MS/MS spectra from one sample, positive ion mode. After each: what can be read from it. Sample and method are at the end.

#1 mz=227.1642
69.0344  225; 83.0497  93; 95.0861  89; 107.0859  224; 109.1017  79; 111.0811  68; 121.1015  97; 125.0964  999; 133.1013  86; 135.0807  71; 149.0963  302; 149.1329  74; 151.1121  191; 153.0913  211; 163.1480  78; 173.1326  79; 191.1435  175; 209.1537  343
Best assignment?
C13H23O3+; most likely C13H22O3 as [M+H]+. No structure assigned. Retention time: 1.5 min.
Fragment ions: 69.0344: C4H5O+; 83.0497: C5H7O+; 95.0861: C7H11+; 107.0859: C8H11+; 109.1017: C8H13+; 111.0811: C7H11O+; 125.0964: C8H13O+; 149.0963: C10H13O+ loss of C3H10O2; 149.1329: C11H17+ loss of C2H6O3; 151.1121: C10H15O+ loss of C3H8O2; 153.0913: C9H13O2+ loss of C4H10O; 163.1480: C12H19+ loss of CH2O2 + H2O; 173.1326: C13H17+ loss of 3 H2O; 191.1435: C13H19O+ loss of 2 H2O; 209.1537: C13H21O2+ loss of H2O

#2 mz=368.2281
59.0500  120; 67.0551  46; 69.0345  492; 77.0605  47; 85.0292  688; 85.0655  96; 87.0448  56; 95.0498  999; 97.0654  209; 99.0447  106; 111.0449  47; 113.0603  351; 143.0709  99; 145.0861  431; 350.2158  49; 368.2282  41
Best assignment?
Ion formula probably C16H34NO8+. Retention time: 0.9 min.
Fragment ions: 59.0500: C3H7O+; 67.0551: C5H7+; 69.0345: C4H5O+; 77.0605: C3H9O2+; 85.0292: C4H5O2+; 85.0655: C5H9O+; 87.0448: C4H7O2+; 95.0498: C6H7O+; 97.0654: C6H9O+; 99.0447: C5H7O2+; 111.0449: C6H7O2+; 113.0603: C6H9O2+; 143.0709: C7H11O3+; 145.0861: C7H13O3+; 368.2282: precursor

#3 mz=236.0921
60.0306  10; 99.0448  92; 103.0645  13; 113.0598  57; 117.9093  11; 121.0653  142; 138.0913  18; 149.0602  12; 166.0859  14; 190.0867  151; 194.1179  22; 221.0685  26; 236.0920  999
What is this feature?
Ion formula C12H14NO4+; adduct and structure open. Retention time: 1.4 min.
Fragment ions: 99.0448: C5H7O2+; 113.0598: C6H9O2+; 121.0653: C8H9O+; 138.0913: C8H12NO+ loss of C4H2O3; 149.0602: C9H9O2+ loss of C3H5NO2; 166.0859: C9H12NO2+ loss of C3H2O2; 190.0867: C11H12NO2+ loss of CH2O2; 221.0685: C11H11NO4+•; 236.0920: precursor

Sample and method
Organism or sample type: Marsdenia verrucosa
Acquired on: Q Exactive
Extract: ethyl acetate (100%)
Material: leaves
Method: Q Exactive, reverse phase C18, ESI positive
Study: sdiv ecometabolomics toydataset
